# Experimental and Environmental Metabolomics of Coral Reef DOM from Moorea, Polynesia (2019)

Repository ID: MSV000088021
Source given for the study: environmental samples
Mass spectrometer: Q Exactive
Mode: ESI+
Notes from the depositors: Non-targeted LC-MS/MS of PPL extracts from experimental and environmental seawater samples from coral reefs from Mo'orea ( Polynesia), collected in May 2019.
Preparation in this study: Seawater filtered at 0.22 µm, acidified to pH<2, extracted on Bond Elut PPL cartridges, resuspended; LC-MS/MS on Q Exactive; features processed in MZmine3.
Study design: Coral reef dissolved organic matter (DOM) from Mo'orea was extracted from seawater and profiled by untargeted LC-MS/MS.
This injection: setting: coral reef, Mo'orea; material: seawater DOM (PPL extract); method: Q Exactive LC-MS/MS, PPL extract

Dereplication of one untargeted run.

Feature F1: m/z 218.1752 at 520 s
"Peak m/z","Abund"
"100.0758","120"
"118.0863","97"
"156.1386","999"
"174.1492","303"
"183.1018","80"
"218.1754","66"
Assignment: Composition C11H24NO3+; not identified further. Confidence 1.00.
Assigned peaks: 218.1754 precursor; 174.1492 C9H20NO2+ (loss of C2H4O); 156.1386 C9H18NO+ (loss of C2H6O2); 118.0863 C5H12NO2+; 100.0758 C5H10NO+

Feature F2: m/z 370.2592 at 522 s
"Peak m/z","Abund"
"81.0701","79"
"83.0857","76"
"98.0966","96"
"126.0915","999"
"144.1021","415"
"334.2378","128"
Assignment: Composition C20H36NO5+; not identified further. Confidence 0.97.
Assigned peaks: 334.2378 C20H32NO3+ (loss of 2 H2O); 144.1021 C7H14NO2+; 126.0915 C7H12NO+; 98.0966 C6H12N+; 83.0857 C6H11+; 81.0701 C6H9+

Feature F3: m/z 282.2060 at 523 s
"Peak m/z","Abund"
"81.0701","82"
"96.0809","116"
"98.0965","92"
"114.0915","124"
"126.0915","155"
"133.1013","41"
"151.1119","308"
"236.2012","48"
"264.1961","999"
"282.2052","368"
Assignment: Composition C16H28NO3+; not identified further. Confidence 1.00.
Assigned peaks: 282.2052 precursor; 264.1961 C16H26NO2+ (loss of H2O); 236.2012 C15H26NO+ (loss of CH2O2); 151.1119 C10H15O+; 133.1013 C10H13+; 126.0915 C7H12NO+; 114.0915 C6H12NO+; 98.0965 C6H12N+; 96.0809 C6H10N+; 81.0701 C6H9+

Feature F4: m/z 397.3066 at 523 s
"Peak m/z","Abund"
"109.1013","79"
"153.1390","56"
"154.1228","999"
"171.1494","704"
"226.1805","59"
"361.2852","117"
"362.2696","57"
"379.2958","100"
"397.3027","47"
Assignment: Ion C22H41N2O4+, likely [M+H]+ of C22H40N2O4; structure open. Class: Fatty Acyls. Confidence 0.85.
Assigned peaks: 397.3027 precursor; 379.2958 C22H39N2O3+ (loss of H2O); 362.2696 C22H36NO3+ (loss of H2O + NH3); 361.2852 C22H37N2O2+ (loss of 2 H2O); 226.1805 C13H24NO2+; 171.1494 C9H19N2O+; 154.1228 C9H16NO+; 153.1390 C9H17N2+; 109.1013 C8H13+
Structure candidates for C22H40N2O4 [M+H]+, most likely first: NC(=O)CC1(CNC(=O)CCCCCCCCCCCC(=O)O)CCCCC1 (in silico) 0.11; something else 0.89

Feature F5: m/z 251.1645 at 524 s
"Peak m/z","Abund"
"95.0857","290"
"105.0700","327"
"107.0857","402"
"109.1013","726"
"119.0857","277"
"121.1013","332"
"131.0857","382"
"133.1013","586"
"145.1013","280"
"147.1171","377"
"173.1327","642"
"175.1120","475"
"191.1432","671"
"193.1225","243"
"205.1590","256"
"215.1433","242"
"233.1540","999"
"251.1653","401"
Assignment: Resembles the [M+H]+ spectrum of parthenolide (C=C1C(=O)OC2C1CCC(C)=CCCC1(C)OC21, m/z 249.1485); the precursor differs by +H2. Ion C15H23O3+, neutral C15H22O3. The link is tentative.
Assigned peaks: 251.1653 precursor; 233.1540 C15H21O2+ (loss of H2O); 215.1433 C15H19O+ (loss of 2 H2O); 205.1590 C14H21O+ (loss of CH2O2); 193.1225 C12H17O2+ (loss of C3H6O); 191.1432 C13H19O+ (loss of C2H4O2); 175.1120 C12H15O+ (loss of C3H8O2); 173.1327 C13H17+ (loss of C2H6O3); 147.1171 C11H15+; 145.1013 C11H13+; 133.1013 C10H13+; 131.0857 C10H11+; 121.1013 C9H13+; 119.0857 C9H11+; 109.1013 C8H13+; 107.0857 C8H11+; 105.0700 C8H9+; 95.0857 C7H11+

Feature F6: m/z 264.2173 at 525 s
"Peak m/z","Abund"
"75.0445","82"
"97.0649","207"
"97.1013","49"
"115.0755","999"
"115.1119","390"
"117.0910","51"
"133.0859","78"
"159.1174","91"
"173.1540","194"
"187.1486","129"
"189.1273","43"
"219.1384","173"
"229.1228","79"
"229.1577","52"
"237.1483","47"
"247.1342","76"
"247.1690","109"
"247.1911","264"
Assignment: Ion C13H30NO4+, likely [M+NH4]+ of C13H26O4; structure open. Confidence 0.94.
Assigned peaks: 247.1911 C13H27O4+ (loss of NH3); 173.1540 C10H21O2+ (loss of C3H9NO2); 133.0859 C6H13O3+; 117.0910 C6H13O2+; 115.1119 C7H15O+; 115.0755 C6H11O2+; 97.1013 C7H13+; 97.0649 C6H9O+; 75.0445 C3H7O2+

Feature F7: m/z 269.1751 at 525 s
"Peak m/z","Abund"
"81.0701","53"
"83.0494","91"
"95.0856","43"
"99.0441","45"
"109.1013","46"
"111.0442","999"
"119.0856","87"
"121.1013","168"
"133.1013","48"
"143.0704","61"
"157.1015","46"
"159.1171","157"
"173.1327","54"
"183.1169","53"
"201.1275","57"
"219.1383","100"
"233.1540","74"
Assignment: Ion C15H25O4+, likely [M+H]+ of C15H24O4; structure open. Confidence 0.75.
Assigned peaks: 233.1540 C15H21O2+ (loss of 2 H2O); 219.1383 C14H19O2+ (loss of CH6O2); 201.1275 C14H17O+ (loss of CH8O3); 183.1169 C14H15+ (loss of CH10O4); 173.1327 C13H17+ (loss of C2H8O4); 159.1171 C12H15+; 157.1015 C12H13+; 143.0704 C7H11O3+; 133.1013 C10H13+; 121.1013 C9H13+; 119.0856 C9H11+; 111.0442 C6H7O2+; 109.1013 C8H13+; 99.0441 C5H7O2+; 95.0856 C7H11+; 83.0494 C5H7O+; 81.0701 C6H9+

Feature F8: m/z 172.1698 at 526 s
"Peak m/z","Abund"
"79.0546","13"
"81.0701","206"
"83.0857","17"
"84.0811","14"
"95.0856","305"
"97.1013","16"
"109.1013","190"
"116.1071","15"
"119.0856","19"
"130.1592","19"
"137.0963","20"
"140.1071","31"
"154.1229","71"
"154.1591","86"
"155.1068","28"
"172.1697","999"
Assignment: Ion C10H22NO+, likely [M+H]+ of C10H21NO; structure open. Confidence 0.91.
Assigned peaks: 172.1697 precursor; 154.1591 C10H20N+ (loss of H2O); 130.1592 C8H20N+ (loss of C2H2O); 116.1071 C6H14NO+ (loss of C4H8); 109.1013 C8H13+ (loss of C2H9NO); 97.1013 C7H13+ (loss of C3H9NO); 95.0856 C7H11+ (loss of C3H11NO); 84.0811 C5H10N+ (loss of C5H12O); 83.0857 C6H11+ (loss of C4H11NO); 81.0701 C6H9+ (loss of C4H13NO); 79.0546 C6H7+ (loss of C4H15NO)

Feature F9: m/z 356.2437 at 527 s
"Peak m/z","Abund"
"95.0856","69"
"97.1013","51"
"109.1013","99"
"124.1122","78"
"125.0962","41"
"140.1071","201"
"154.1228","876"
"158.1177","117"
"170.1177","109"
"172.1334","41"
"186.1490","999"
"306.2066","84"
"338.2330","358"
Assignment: Ion C19H34NO5+, likely [M+H]+ of C19H33NO5; structure open. Confidence 0.85.
Assigned peaks: 338.2330 C19H32NO4+ (loss of H2O); 306.2066 C18H28NO3+ (loss of CH6O2); 186.1490 C10H20NO2+; 172.1334 C9H18NO2+; 170.1177 C9H16NO2+; 158.1177 C8H16NO2+; 154.1228 C9H16NO+; 140.1071 C8H14NO+; 125.0962 C8H13O+; 124.1122 C8H14N+; 109.1013 C8H13+; 97.1013 C7H13+; 95.0856 C7H11+

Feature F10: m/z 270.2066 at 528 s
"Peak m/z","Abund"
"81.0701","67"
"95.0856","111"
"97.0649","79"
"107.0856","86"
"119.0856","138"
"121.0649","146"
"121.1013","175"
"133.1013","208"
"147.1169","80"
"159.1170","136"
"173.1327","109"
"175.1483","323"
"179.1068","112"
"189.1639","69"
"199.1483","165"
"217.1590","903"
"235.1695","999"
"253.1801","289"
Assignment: Composition C15H28NO3+; not identified further. Confidence 1.00.
Assigned peaks: 253.1801 C15H25O3+ (loss of NH3); 235.1695 C15H23O2+ (loss of H2O + NH3); 217.1590 C15H21O+ (loss of 2 H2O + NH3); 199.1483 C15H19+ (loss of H9NO3); 189.1639 C14H21+ (loss of CH7NO3); 175.1483 C13H19+ (loss of C2H9NO3); 173.1327 C13H17+ (loss of C2H11NO3); 159.1170 C12H15+; 147.1169 C11H15+; 133.1013 C10H13+; 121.1013 C9H13+; 121.0649 C8H9O+; 119.0856 C9H11+; 107.0856 C8H11+; 97.0649 C6H9O+; 95.0856 C7H11+; 81.0701 C6H9+

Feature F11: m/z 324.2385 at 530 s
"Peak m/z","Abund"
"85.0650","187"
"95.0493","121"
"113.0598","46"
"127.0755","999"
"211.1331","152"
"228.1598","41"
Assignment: Ion formula probably C15H34NO6+. This ion alone may not settle the call. Confidence 0.83.
Assigned peaks: 228.1598 C12H22NO3+ (loss of C3H12O3); 211.1331 C12H19O3+; 127.0755 C7H11O2+; 113.0598 C6H9O2+; 95.0493 C6H7O+; 85.0650 C5H9O+

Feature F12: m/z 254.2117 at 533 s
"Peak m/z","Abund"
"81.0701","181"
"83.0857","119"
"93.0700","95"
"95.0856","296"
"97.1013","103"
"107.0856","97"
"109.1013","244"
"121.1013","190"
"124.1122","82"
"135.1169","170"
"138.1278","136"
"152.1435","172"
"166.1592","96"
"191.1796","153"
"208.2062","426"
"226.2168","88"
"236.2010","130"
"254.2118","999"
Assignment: Composition C15H28NO2+; not identified further. Confidence 0.99.
Assigned peaks: 254.2118 precursor; 236.2010 C15H26NO+ (loss of H2O); 226.2168 C14H28NO+ (loss of CO); 208.2062 C14H26N+ (loss of CH2O2); 191.1796 C14H23+ (loss of CH5NO2); 166.1592 C11H20N+ (loss of C4H8O2); 152.1435 C10H18N+; 138.1278 C9H16N+; 135.1169 C10H15+; 124.1122 C8H14N+; 121.1013 C9H13+; 109.1013 C8H13+; 107.0856 C8H11+; 97.1013 C7H13+; 95.0856 C7H11+; 93.0700 C7H9+; 83.0857 C6H11+; 81.0701 C6H9+

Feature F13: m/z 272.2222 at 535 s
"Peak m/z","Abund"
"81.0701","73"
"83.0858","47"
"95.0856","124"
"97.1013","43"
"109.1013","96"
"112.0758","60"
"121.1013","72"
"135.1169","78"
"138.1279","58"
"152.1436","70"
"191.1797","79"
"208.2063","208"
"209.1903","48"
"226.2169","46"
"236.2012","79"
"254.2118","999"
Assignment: Ion C15H30NO3+, likely [M+H]+ of C15H29NO3; structure open. Confidence 0.98.
Assigned peaks: 254.2118 C15H28NO2+ (loss of H2O); 236.2012 C15H26NO+ (loss of 2 H2O); 226.2169 C14H28NO+ (loss of CH2O2); 209.1903 C14H25O+ (loss of CH5NO2); 208.2063 C14H26N+ (loss of CH2O2 + H2O); 191.1797 C14H23+ (loss of CH7NO3); 152.1436 C10H18N+; 138.1279 C9H16N+; 135.1169 C10H15+; 121.1013 C9H13+; 112.0758 C6H10NO+; 109.1013 C8H13+; 97.1013 C7H13+; 95.0856 C7H11+; 83.0858 C6H11+; 81.0701 C6H9+
Structure candidates for C15H29NO3 [M+H]+, most likely first: 15-amino-15-oxopentadecanoic acid, NC(=O)CCCCCCCCCCCCCC(=O)O (in silico) 0.16; something else 0.84

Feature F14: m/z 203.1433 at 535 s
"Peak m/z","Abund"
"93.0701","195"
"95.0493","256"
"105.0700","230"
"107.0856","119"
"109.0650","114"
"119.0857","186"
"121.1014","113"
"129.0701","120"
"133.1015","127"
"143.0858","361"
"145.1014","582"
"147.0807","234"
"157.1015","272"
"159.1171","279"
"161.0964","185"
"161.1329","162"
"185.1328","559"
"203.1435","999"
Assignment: Composition C14H19O+; not identified further. Confidence 1.00.
Assigned peaks: 203.1435 precursor; 185.1328 C14H17+ (loss of H2O); 161.1329 C12H17+ (loss of C2H2O); 161.0964 C11H13O+ (loss of C3H6); 159.1171 C12H15+ (loss of C2H4O); 157.1015 C12H13+ (loss of C2H6O); 147.0807 C10H11O+ (loss of C4H8); 145.1014 C11H13+ (loss of C3H6O); 143.0858 C11H11+ (loss of C3H8O); 133.1015 C10H13+ (loss of C4H6O); 129.0701 C10H9+ (loss of C4H10O); 121.1014 C9H13+ (loss of C5H6O); 119.0857 C9H11+ (loss of C5H8O); 109.0650 C7H9O+ (loss of C7H10); 107.0856 C8H11+ (loss of C6H8O); 105.0700 C8H9+ (loss of C6H10O); 95.0493 C6H7O+; 93.0701 C7H9+

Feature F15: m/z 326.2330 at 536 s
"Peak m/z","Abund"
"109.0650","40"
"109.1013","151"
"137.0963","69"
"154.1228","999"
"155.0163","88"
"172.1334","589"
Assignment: Composition C18H32NO4+; not identified further. Confidence 1.00.
Assigned peaks: 172.1334 C9H18NO2+; 154.1228 C9H16NO+; 137.0963 C9H13O+; 109.1013 C8H13+; 109.0650 C7H9O+

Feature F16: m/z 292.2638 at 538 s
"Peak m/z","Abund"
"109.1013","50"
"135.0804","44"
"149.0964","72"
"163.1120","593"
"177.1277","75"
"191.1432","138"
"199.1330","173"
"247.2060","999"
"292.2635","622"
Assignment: Composition C19H34NO+; not identified further. Class: Benzene and substituted derivatives. Confidence 1.00.
Assigned peaks: 292.2635 precursor; 247.2060 C17H27O+ (loss of C2H7N); 191.1432 C13H19O+; 177.1277 C12H17O+; 163.1120 C11H15O+; 149.0964 C10H13O+; 135.0804 C9H11O+; 109.1013 C8H13+

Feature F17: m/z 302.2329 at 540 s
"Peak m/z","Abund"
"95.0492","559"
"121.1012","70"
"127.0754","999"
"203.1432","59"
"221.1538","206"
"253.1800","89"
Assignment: Composition C16H32NO4+; not identified further. Confidence 0.99.
Assigned peaks: 253.1800 C15H25O3+ (loss of CH7NO); 221.1538 C14H21O2+ (loss of C2H11NO2); 203.1432 C14H19O+ (loss of C2H13NO3); 127.0754 C7H11O2+; 121.1012 C9H13+; 95.0492 C6H7O+

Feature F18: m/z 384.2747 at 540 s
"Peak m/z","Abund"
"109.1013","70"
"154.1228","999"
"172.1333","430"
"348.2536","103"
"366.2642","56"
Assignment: Ion C21H38NO5+, likely [M+H]+ of C21H37NO5; structure open. Class: Fatty Acyls. Confidence 0.98.
Assigned peaks: 366.2642 C21H36NO4+ (loss of H2O); 348.2536 C21H34NO3+ (loss of 2 H2O); 172.1333 C9H18NO2+; 154.1228 C9H16NO+; 109.1013 C8H13+
Structure candidates for C21H37NO5 [M+H]+, most likely first: O=C(O)CCCCCCCCCCC(=O)NCC1(CC(=O)O)CCCCC1 (in silico) 0.19; something else 0.81

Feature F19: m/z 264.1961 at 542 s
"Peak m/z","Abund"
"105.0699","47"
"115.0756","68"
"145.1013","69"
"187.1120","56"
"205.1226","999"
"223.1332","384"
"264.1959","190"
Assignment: Composition C16H26NO2+; not identified further. Confidence 0.96.
Assigned peaks: 264.1959 precursor; 205.1226 C13H17O2+ (loss of C3H9N); 187.1120 C13H15O+ (loss of C3H11NO); 145.1013 C11H13+; 115.0756 C6H11O2+; 105.0699 C8H9+

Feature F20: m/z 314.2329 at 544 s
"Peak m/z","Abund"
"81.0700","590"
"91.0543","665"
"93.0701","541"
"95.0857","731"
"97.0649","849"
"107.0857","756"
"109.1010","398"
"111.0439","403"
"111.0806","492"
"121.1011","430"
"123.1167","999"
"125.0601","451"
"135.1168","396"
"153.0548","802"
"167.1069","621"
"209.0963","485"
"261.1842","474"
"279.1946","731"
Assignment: Composition C17H32NO4+; not identified further. Confidence 0.91.
Assigned peaks: 261.1842 C17H25O2+ (loss of 2 H2O + NH3); 167.1069 C10H15O2+; 153.0548 C8H9O3+; 135.1168 C10H15+; 125.0601 C7H9O2+; 123.1167 C9H15+; 121.1011 C9H13+; 111.0806 C7H11O+; 111.0439 C6H7O2+; 109.1010 C8H13+; 107.0857 C8H11+; 97.0649 C6H9O+; 95.0857 C7H11+; 93.0701 C7H9+; 91.0543 C7H7+; 81.0700 C6H9+

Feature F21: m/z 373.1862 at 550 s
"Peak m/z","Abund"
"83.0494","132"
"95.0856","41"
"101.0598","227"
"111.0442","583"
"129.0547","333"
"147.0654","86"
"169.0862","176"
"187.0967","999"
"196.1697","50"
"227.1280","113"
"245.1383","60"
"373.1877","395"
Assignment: Composition C18H29O8+; not identified further. Confidence 0.96.
Assigned peaks: 373.1877 precursor; 245.1383 C12H21O5+; 227.1280 C12H19O4+; 187.0967 C9H15O4+; 169.0862 C9H13O3+; 147.0654 C6H11O4+; 129.0547 C6H9O3+; 111.0442 C6H7O2+; 101.0598 C5H9O2+; 95.0856 C7H11+; 83.0494 C5H7O+

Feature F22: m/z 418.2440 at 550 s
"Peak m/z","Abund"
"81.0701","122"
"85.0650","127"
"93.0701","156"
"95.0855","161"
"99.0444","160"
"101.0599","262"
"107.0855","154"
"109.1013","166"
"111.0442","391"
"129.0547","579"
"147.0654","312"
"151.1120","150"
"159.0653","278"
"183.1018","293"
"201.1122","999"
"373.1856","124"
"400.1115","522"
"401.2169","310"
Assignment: Composition C20H36NO8+; not identified further. Confidence 1.00.
Assigned peaks: 401.2169 C20H33O8+ (loss of NH3); 373.1856 C18H29O8+ (loss of C2H7N); 201.1122 C10H17O4+; 183.1018 C10H15O3+; 159.0653 C7H11O4+; 151.1120 C10H15O+; 147.0654 C6H11O4+; 129.0547 C6H9O3+; 111.0442 C6H7O2+; 109.1013 C8H13+; 107.0855 C8H11+; 101.0599 C5H9O2+; 99.0444 C5H7O2+; 95.0855 C7H11+; 93.0701 C7H9+; 85.0650 C5H9O+; 81.0701 C6H9+

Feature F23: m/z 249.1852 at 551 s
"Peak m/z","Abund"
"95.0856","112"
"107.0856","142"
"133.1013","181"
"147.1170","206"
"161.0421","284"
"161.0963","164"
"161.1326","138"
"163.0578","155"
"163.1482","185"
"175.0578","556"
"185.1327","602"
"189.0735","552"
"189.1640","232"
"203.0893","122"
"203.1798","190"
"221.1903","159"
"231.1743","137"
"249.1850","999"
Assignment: Composition C16H25O2+; not identified further. Confidence 1.00.
Assigned peaks: 249.1850 precursor; 231.1743 C16H23O+ (loss of H2O); 221.1903 C15H25O+ (loss of CO); 203.1798 C15H23+ (loss of CH2O2); 189.1640 C14H21+ (loss of C2H4O2); 185.1327 C14H17+ (loss of C2H8O2); 163.1482 C12H19+ (loss of C4H6O2); 161.1326 C12H17+ (loss of C4H8O2); 161.0963 C11H13O+ (loss of C5H12O); 147.1170 C11H15+; 133.1013 C10H13+; 107.0856 C8H11+; 95.0856 C7H11+

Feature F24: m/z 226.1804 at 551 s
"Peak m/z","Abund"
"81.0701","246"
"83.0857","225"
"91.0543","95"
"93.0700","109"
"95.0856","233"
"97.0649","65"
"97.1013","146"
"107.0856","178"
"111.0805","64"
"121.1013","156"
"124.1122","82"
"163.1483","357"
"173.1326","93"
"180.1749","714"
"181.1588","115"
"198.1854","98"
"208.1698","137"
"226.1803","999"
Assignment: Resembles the [M+H-H2O]+ spectrum of Brassylic acid (O=C(O)CCCCCCCCCCCC(=O)O, m/z 227.1642); the precursor differs by +HN -O. That gives C13H24NO2+. Most simply O replaced by NH (such as acid to amide), position undetermined. The scaffold is a hypothesis.
Assigned peaks: 226.1803 precursor; 208.1698 C13H22NO+ (loss of H2O); 181.1588 C12H21O+ (loss of CH3NO); 180.1749 C12H22N+ (loss of CH2O2); 173.1326 C13H17+ (loss of 2 H2O + NH3); 163.1483 C12H19+ (loss of CH5NO2); 124.1122 C8H14N+; 121.1013 C9H13+; 111.0805 C7H11O+; 107.0856 C8H11+; 97.1013 C7H13+; 97.0649 C6H9O+; 95.0856 C7H11+; 93.0700 C7H9+; 91.0543 C7H7+; 83.0857 C6H11+; 81.0701 C6H9+

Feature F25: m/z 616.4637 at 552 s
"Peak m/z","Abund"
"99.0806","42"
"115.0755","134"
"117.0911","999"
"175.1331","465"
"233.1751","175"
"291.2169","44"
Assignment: [M+NH4]+ of C30H62O11: PPG (10), CC(O)COC(C)COC(C)COC(C)COC(C)COC(C)COC(C)COC(C)COC(C)COC(C)CO, or an isomer much like it. Class: Organooxygen compounds. Confidence 0.95.
Assigned peaks: 291.2169 C15H31O5+; 233.1751 C12H25O4+; 175.1331 C9H19O3+; 117.0911 C6H13O2+; 115.0755 C6H11O2+; 99.0806 C6H11O+
Structure candidates for C30H62O11 [M+NH4]+, most likely first: PPG (10), CC(O)COC(C)COC(C)COC(C)COC(C)COC(C)COC(C)COC(C)COC(C)COC(C)CO 0.48; CC(O)COC(C)COC(C)COC(C)COC(C)COCC(C)OCC(C)OCC(C)OCC(C)OCC(C)O 0.10; something else 0.42

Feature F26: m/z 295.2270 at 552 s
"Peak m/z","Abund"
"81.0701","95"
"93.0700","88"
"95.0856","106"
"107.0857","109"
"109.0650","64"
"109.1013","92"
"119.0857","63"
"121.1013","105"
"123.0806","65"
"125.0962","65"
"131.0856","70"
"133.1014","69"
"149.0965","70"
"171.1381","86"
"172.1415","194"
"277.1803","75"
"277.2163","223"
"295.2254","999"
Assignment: Composition C18H31O3+; not identified further. Confidence 1.00.
Assigned peaks: 295.2254 precursor; 277.2163 C18H29O2+ (loss of H2O); 171.1381 C10H19O2+; 149.0965 C10H13O+; 133.1014 C10H13+; 131.0856 C10H11+; 125.0962 C8H13O+; 123.0806 C8H11O+; 121.1013 C9H13+; 119.0857 C9H11+; 109.1013 C8H13+; 109.0650 C7H9O+; 107.0857 C8H11+; 95.0856 C7H11+; 93.0700 C7H9+; 81.0701 C6H9+

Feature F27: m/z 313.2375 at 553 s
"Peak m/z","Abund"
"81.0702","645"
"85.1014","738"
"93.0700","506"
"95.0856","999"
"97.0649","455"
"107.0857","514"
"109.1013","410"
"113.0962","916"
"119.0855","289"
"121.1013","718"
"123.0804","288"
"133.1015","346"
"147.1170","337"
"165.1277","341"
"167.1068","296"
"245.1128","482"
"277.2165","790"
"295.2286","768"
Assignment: Composition C18H33O4+; not identified further. Confidence 0.99.
Assigned peaks: 277.2165 C18H29O2+ (loss of 2 H2O); 167.1068 C10H15O2+; 165.1277 C11H17O+; 147.1170 C11H15+; 133.1015 C10H13+; 123.0804 C8H11O+; 121.1013 C9H13+; 119.0855 C9H11+; 113.0962 C7H13O+; 109.1013 C8H13+; 107.0857 C8H11+; 97.0649 C6H9O+; 95.0856 C7H11+; 93.0700 C7H9+; 85.1014 C6H13+; 81.0702 C6H9+
Structure candidates for C18H32O4 [M+H]+, most likely first: 10,12-dioxooctadecanoic acid, CCCCCCC(=O)CC(=O)CCCCCCCCC(=O)O 0.13; something else 0.87

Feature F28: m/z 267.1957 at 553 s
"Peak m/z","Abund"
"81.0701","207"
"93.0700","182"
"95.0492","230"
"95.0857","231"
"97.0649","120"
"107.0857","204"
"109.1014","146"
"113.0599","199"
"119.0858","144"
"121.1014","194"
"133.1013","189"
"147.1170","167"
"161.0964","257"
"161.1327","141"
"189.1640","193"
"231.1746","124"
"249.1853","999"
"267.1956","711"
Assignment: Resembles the [M+H-H2O]+ spectrum of 12,15-dihydroxy-7-methyl-8-oxabicyclo[11.3.0]hexadeca-2,10-dien-9-one (CC1CCCC=CC2CC(O)CC2C(O)C=CC(=O)O1, m/z 263.1642); the precursor differs by +H4. That gives C16H27O3+. The scaffold is a hypothesis.
Assigned peaks: 267.1956 precursor; 249.1853 C16H25O2+ (loss of H2O); 231.1746 C16H23O+ (loss of 2 H2O); 189.1640 C14H21+ (loss of C2H6O3); 161.1327 C12H17+; 147.1170 C11H15+; 133.1013 C10H13+; 121.1014 C9H13+; 119.0858 C9H11+; 109.1014 C8H13+; 107.0857 C8H11+; 95.0857 C7H11+; 95.0492 C6H7O+; 93.0700 C7H9+; 81.0701 C6H9+

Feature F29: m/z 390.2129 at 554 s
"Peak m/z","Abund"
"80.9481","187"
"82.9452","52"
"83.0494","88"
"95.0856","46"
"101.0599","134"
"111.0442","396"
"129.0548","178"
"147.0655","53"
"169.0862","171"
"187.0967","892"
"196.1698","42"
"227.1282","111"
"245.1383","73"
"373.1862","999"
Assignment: Composition C18H32NO8+; not identified further. Class: Carboxylic acids and derivatives. Confidence 1.00.
Assigned peaks: 373.1862 C18H29O8+ (loss of NH3); 245.1383 C12H21O5+; 227.1282 C12H19O4+; 196.1698 C12H22NO+; 187.0967 C9H15O4+; 169.0862 C9H13O3+; 147.0655 C6H11O4+; 129.0548 C6H9O3+; 111.0442 C6H7O2+; 101.0599 C5H9O2+; 95.0856 C7H11+; 83.0494 C5H7O+
